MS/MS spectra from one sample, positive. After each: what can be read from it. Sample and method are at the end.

spec = Spectrum(title="S1", precursor=477.2715, z="1+", masses=[86.0969,87.0978,101.0705,104.0521,113.0696,120.0782,129.1009,132.1060,136.0754,147.0410,157.0964,158.1013,159.0872,161.0742,173.1236,185.0914,187.1467,199.1800,205.0997,206.1014,207.0981,217.1355,233.0944,234.0956,245.1320,245.1849,246.1882,263.1309], heights=[8,5,7,5,6,7,4,4,8,3,100,12,4,5,4,3,4,4,94,11,5,18,33,5,4,18,4,4], assignment=["C5H12N+","","C4H9N2O+","C4H10NS+","C5H9N2O+","","","","C8H10NO+","","C7H13N2O2+","","","C6H13N2OS+","","","C14H19+","C11H23N2O+","","","C7H15N2O5+","C10H21N2OS+","","","","C12H25N2O3+","",""])
Call: Likely formula C21H40N4O6S ([M+H]+, ion C21H41N4O6S+). Eluted at 5.2 min.

spec = Spectrum(title="S2", precursor=487.2870, z="1+", masses=[86.0950,101.0736,110.0698,116.0708,129.1043,130.0497,138.0918,142.0974,147.0749,155.1157,158.0934,163.0379,171.1503,175.1182,182.1301,183.1135,185.1643,199.1439,200.1396,201.1376,213.1608,228.1327,257.1584,260.1600,271.1729,323.2096,341.2163,485.1231], heights=[19,17,19,19,16,23,23,45,89,22,29,21,25,100,78,72,88,21,75,28,39,47,78,26,17,27,21,31], assignment=["C5H12N+","","","C5H10NO2+","","C5H8NO3+","C8H12NO+","C6H12N3O+","","","","C9H7O3+","C9H19N2O+","C6H15N4O2+","","C9H15N2O2+","C10H21N2O+","C10H19N2O2+","C9H18N3O2+","C13H17N2+","C11H21N2O2+","","","C11H22N3O4+","C7H23N6O5+","C16H27N4O3+","",""])
Call: Likely formula C21H38N6O7 ([M+H]+, ion C21H39N6O7+). Class: Polypeptides. Eluted at 3.9 min.
Structure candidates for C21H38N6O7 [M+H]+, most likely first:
  CCC(C)C(NC(=O)C(NC(=O)C(N)CCC(N)=O)C(C)C)C(=O)NC(CCC(N)=O)C(=O)O (in silico) (0.07)
  CC(C)CC(NC(=O)C(NC(=O)C(N)CCC(N)=O)C(C)C)C(=O)NC(CCC(N)=O)C(=O)O (in silico) (0.03)
  other (0.90)

spec = Spectrum(title="S3", precursor=346.1956, z="1+", masses=[84.0819,86.0970,88.0400,96.0813,98.0232,99.0921,110.0720,116.0682,120.0808,127.0864,129.1018,130.0874,136.0755,141.1030,142.0856,143.0870,152.0696,169.0965,170.0790,173.1231,184.0926,187.1067,188.1086,190.1302,198.0713,201.1226,209.0892,244.1295], heights=[10,4,5,5,5,8,7,5,15,22,17,5,9,5,44,6,5,14,6,4,4,100,10,4,5,8,4,4], assignment=["C5H10N+","","C3H6NO2+","C6H10N+","C4H4NO2+","C5H11N2+","C5H8N3+","","","C6H11N2O+","","C6H12NO2+","C8H10NO+","C7H13N2O+","C7H12NO2+","","C8H10NO2+","C8H13N2O2+","","","","C8H15N2O3+","","","C4H12N3O6+","C9H17N2O3+","","C10H18N3O4+"])
Call: Likely formula C15H27N3O6 ([M+H]+, ion C15H28N3O6+). Eluted at 4.3 min.

spec = Spectrum(title="S4", precursor=747.4337, z="1+", masses=[84.0811,129.1006,169.1314,185.1257,186.1230,197.1262,198.1269,238.1160,256.1235,265.1532,280.1628,287.1685,296.1945,298.1726,317.0623,327.2000,355.1958,455.2917,461.2720,462.2756,465.2753,483.2882,554.3598,564.3420,582.3551,583.3582,729.4216,747.4329], heights=[3,3,12,3,4,23,3,3,3,9,4,10,14,4,3,3,3,6,14,5,5,9,8,4,16,5,6,100], assignment=["C5H10N+","","","","C8H16N3O2+","","","","","","","C7H23N6O6+","","C9H24N5O6+","","","","","","","","","","","","","","C36H59N8O9+ precursor"])
Call: Likely formula C36H58N8O9 ([M+H]+, ion C36H59N8O9+). Class: Carboxylic acids and derivatives. Eluted at 4.8 min.

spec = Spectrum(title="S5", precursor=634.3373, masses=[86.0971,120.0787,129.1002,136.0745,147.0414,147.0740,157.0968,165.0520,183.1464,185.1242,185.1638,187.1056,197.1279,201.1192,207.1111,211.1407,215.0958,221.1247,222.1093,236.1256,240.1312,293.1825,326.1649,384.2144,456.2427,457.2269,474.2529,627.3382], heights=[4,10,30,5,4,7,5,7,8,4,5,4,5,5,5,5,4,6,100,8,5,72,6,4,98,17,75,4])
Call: No annotation. Eluted at 5.4 min.

spec = Spectrum(title="S6", precursor=465.2687, z="1+", masses=[86.0974,103.0543,110.0722,119.0506,120.0803,121.0824,129.1016,136.0750,147.0424,166.0849,173.1299,185.0945,185.1656,187.1075,205.1163,213.1587,233.1647,234.1671,249.1594,261.1589,262.1624,317.0643,318.0677,346.7229,360.7108,425.2111,446.7437,447.2346], heights=[20,3,9,3,95,15,9,15,7,4,6,4,10,5,15,6,100,18,4,23,7,18,5,4,4,4,5,4], assignment=["C5H12N+","","C5H8N3+","","","","","C8H10NO+","","","C8H17N2O2+","","C10H21N2O+","C8H15N2O3+","","C11H21N2O2+","C14H21N2O+","","C14H21N2O2+","C15H21N2O2+","","","","","","","",""])
Call: Likely formula C23H36N4O6 ([M+H]+, ion C23H37N4O6+). Class: Polypeptides. Eluted at 4.7 min.

spec = Spectrum(title="S7", precursor=531.3175, z="1+", masses=[123.0445,165.0545,222.1133,223.1159,293.1869,294.1891,531.3181], heights=[3,5,100,12,93,16,21], assignment=["","C9H9O3+","C12H16NO3+","","C16H25N2O3+","","C28H43N4O6+ precursor"])
Call: Ion formula C28H43N4O6+; adduct and structure open. Eluted at 4.0 min.

spec = Spectrum(title="S8", precursor=392.2909, z="1+", masses=[100.1127,117.0332,126.1269,145.0285,146.0313,149.0587,177.0547,178.0574,216.2416,392.2900], heights=[24,5,4,42,4,4,100,11,4,15], assignment=["C6H14N+","C8H5O+","","C9H5O2+","","C9H9O2+","C10H9O3+","","C12H30N3+","C22H38N3O3+ precursor"])
Call: Likely formula C22H37N3O3 ([M+H]+, ion C22H38N3O3+). Eluted at 3.9 min.
Structure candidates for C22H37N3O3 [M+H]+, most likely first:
  COc1cc(C=CC(=O)N(CCCCN(C)C)CCCCN(C)C)ccc1O (in silico) (0.21)
  other (0.79)

spec = Spectrum(title="S9", precursor=466.2294, z="1+", masses=[86.0982,87.0544,119.0493,120.0798,129.1021,136.0758,137.0782,141.1016,147.0768,166.0863,167.0924,169.0967,177.0547,178.0570,183.1127,187.1077,193.0968,194.0999,200.1387,201.1225,212.0920,221.0923,222.0949,228.1320,229.1170,246.1428,279.0993,336.1220], heights=[6,5,5,8,11,100,9,11,4,18,4,4,5,4,6,18,94,12,5,5,23,19,6,4,15,4,5,5], assignment=["","C3H7N2O+","C8H7O+","","","C8H10NO+","","C7H13N2O+","C5H11N2O3+","C9H12NO2+","","C8H13N2O2+","C10H9O3+","","C9H15N2O2+","C8H15N2O3+","C10H13N2O2+","","C9H18N3O2+","C9H17N2O3+","","C11H13N2O3+","","","C10H17N2O4+","","",""])
Call: Likely formula C21H31N5O7 ([M+H]+, ion C21H32N5O7+). Eluted at 4.5 min.
Structure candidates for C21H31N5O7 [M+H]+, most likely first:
  CC(C)CC(NC(=O)C(CC(N)=O)NC(=O)C(Cc1ccc(O)cc1)NC(=O)CN)C(=O)O (in silico) (0.08)
  CCC(C)C(NC(=O)C(CC(N)=O)NC(=O)C(Cc1ccc(O)cc1)NC(=O)CN)C(=O)O (in silico) (0.03)
  other (0.89)

spec = Spectrum(title="S10", precursor=586.3433, z="1+", masses=[97.0703,99.1212,103.0614,109.0271,111.0816,120.0781,121.1028,125.0956,127.0396,129.0991,135.1161,143.1089,145.0481,149.1318,153.1275,163.0618,167.1423,171.1143,185.1519,191.1783,192.1801,207.1098,209.1901,210.1932,225.1251,227.1990,228.2015,243.1311], heights=[9,9,11,9,26,15,11,16,24,20,17,9,44,14,22,12,9,10,11,57,10,11,63,23,20,100,20,10], assignment=["","","","C6H5O2+","C7H11O+","","","C8H13O+","C6H7O3+","","C10H15+","","C6H9O4+","C11H17+","C10H17O+","","C11H19O+","","C11H21O2+","C14H23+","","","C14H25O+","","","C14H27O2+","",""])
Call: Likely formula C26H48O13 ([M+NH4]+, ion C26H52NO13+). Eluted at 6.2 min.

spec = Spectrum(title="S11", precursor=598.3551, z="1+", masses=[84.0818,129.1018,130.1042,136.0763,141.1017,169.0960,186.1235,187.1261,189.1237,197.1290,197.1647,225.1230,299.2104,317.2159,392.2290,410.2369,495.3287,496.3333,505.3112,506.3153,523.3219,524.3248,598.3542], heights=[11,88,7,4,3,4,100,10,3,15,7,5,4,6,4,10,10,3,13,4,29,14,52], assignment=["C5H10N+","","","","","C8H13N2O2+","C8H16N3O2+","","","C10H17N2O2+","C11H21N2O+","C11H17N2O3+","C19H27N2O+","C14H29N4O4+","","","C24H43N6O5+","","C25H41N6O5+ (C2H7NO3 lost)","","C25H43N6O6+ (C2H5NO2 lost)","","C27H48N7O8+ precursor"])
Call: Likely formula C27H47N7O8 ([M+H]+, ion C27H48N7O8+). Class: Polypeptides. Eluted at 4.7 min.

spec = Spectrum(title="S12", precursor=387.2709, z="1+", masses=[84.0800,86.0989,98.0587,112.0863,115.0879,127.0851,129.1023,130.0847,140.0833,157.1075,166.0619,175.1179,183.1505,208.1436,210.1578,211.1437,225.1708,226.1671,229.1563,231.1674,242.1952,253.1634,270.1916,271.1762,288.2026,289.2076,370.2417,387.2693], heights=[8,9,11,39,12,8,28,12,12,11,16,20,33,15,15,9,91,10,13,9,15,9,10,18,63,13,42,100], assignment=["C5H10N+","","","C5H10N3+","C5H11N2O+","","","","","C6H13N4O+","C7H8N3O2+","C6H15N4O2+","C10H19N2O+","C11H18N3O+","","C11H19N2O2+","C11H21N4O+","C10H20N5O+","C11H21N2O3+","","","C7H21N6O4+","C12H24N5O2+","C12H23N4O3+","C12H26N5O3+ (C5H9NO lost)","","C17H32N5O4+ (NH3 lost)","C17H35N6O4+ precursor"])
Call: Likely formula C17H34N6O4 ([M+H]+, ion C17H35N6O4+). Eluted at 3.6 min.

spec = Spectrum(title="S13", precursor=432.2441, z="1+", masses=[83.0602,86.0963,102.0552,112.0532,120.0674,127.0860,129.0654,129.1054,136.0590,154.0975,155.0235,155.0801,156.0806,157.1326,172.1058,182.0914,183.0776,200.1010,215.1378,233.1517,250.1520,251.1777,286.1716,295.1768,296.1608,313.1865,414.2272,415.2317], heights=[16,28,9,12,12,9,10,12,18,71,9,100,10,17,54,75,22,37,13,12,15,9,13,29,21,19,15,8], assignment=["C4H7N2+","C5H12N+","C4H8NO2+","","","C6H11N2O+","C5H9N2O2+","","","C7H12N3O+","","","","C8H17N2O+","","C8H12N3O2+","C8H11N2O3+","","C10H19N2O3+","","C8H20N5O4+","","C8H24N5O6+","","C14H22N3O4+","C14H25N4O4+","",""])
Call: Likely formula C18H33N5O7 ([M+H]+, ion C18H34N5O7+). Eluted at 3.5 min.
Structure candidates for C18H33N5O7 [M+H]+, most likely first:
  CC(C)CC(NC(=O)C(C)NC(=O)C(N)CCC(N)=O)C(=O)NC(C(=O)O)C(C)O (in silico) (0.12)
  CCC(C)C(NC(=O)C(C)NC(=O)C(N)CCC(N)=O)C(=O)NC(C(=O)O)C(C)O (in silico) (0.04)
  other (0.84)

spec = Spectrum(title="S14", precursor=346.2327, z="1+", masses=[86.0955,98.0945,101.0716,104.0603,110.0706,120.0811,123.0414,124.1119,126.1299,129.1004,132.0791,136.0754,142.1228,143.1161,167.0344,169.1322,175.1179,186.1272,187.1433,188.1454,206.0986,219.1541,222.1104,226.1153,251.1247,257.1604,281.1146,293.1876], heights=[10,4,13,3,8,13,5,6,5,10,4,6,22,11,4,11,7,5,100,8,4,5,6,4,4,3,3,6], assignment=["C5H12N+","","C4H9N2O+","","C5H8N3+","","C2H7N2O4+","C8H14N+","","","","C8H10NO+","C8H16NO+","","","C9H17N2O+","","C13H16N+","C9H19N2O2+","","","","","","","","","C16H25N2O3+ (2 H2O + NH3 lost)"])
Call: Likely formula C16H31N3O5 ([M+H]+, ion C16H32N3O5+). Class: Polypeptides. Eluted at 4.6 min.
Structure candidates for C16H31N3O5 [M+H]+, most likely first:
  Thr-Ile-Leu, CCC(C)C(NC(=O)C(N)C(C)O)C(=O)NC(CC(C)C)C(=O)O (0.10)
  Thr-Ile-Ile, CCC(C)C(NC(=O)C(NC(=O)C(N)C(C)O)C(C)CC)C(=O)O (0.08)
  Thr-Leu-Ile, CCC(C)C(NC(=O)C(CC(C)C)NC(=O)C(N)C(C)O)C(=O)O (0.05)
  Thr-Leu-Leu, CC(C)CC(NC(=O)C(CC(C)C)NC(=O)C(N)C(C)O)C(=O)O (0.04)
  other (0.73)

spec = Spectrum(title="S15", precursor=480.2450, z="1+", masses=[101.0717,110.0721,120.0794,129.0659,129.1027,130.0675,136.0759,137.0815,143.1178,155.0819,156.0789,165.0535,171.1118,172.1076,182.0823,183.1132,200.1024,200.1364,201.1088,228.1348,235.1383,247.1026,253.1678,254.1506,269.1599,271.1743,281.1466,299.1697], heights=[11,6,6,64,7,6,20,5,31,28,8,9,5,11,20,6,100,5,10,7,5,5,8,8,6,30,14,8], assignment=["C4H9N2O+","C5H8N3+","","C5H9N2O2+","","","C8H10NO+","","C7H15N2O+","C7H11N2O2+","","","C8H15N2O2+","C7H14N3O2+","C9H12NO3+","C9H15N2O2+","C8H14N3O3+","","","C10H18N3O3+","C8H19N4O4+","C8H15N4O5+","","C12H20N3O3+","","C12H23N4O3+","C9H21N4O6+","C13H23N4O4+"])
Call: Likely formula C22H33N5O7 ([M+H]+, ion C22H34N5O7+). Class: Polypeptides. Eluted at 4.1 min.
Structure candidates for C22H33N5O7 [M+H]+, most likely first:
  CC(N)C(=O)NCC(=O)NC(C)C(=O)NC(C(=O)NC(Cc1ccc(O)cc1)C(=O)O)C(C)C (in silico) (0.13)
  CC(NC(=O)C(N)CCC(N)=O)C(=O)NC(C(=O)NC(Cc1ccc(O)cc1)C(=O)O)C(C)C (in silico) (0.04)
  other (0.83)

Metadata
Source: Solanum tuberosum
Mass spectrometer: maXis Impact
Material: potato tuber
Treatment: Baked
Strain: All Blue
Method: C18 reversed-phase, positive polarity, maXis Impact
Flesh color: Purple
Dataset: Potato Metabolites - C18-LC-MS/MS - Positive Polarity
Tags: Potato metabolites
Accession: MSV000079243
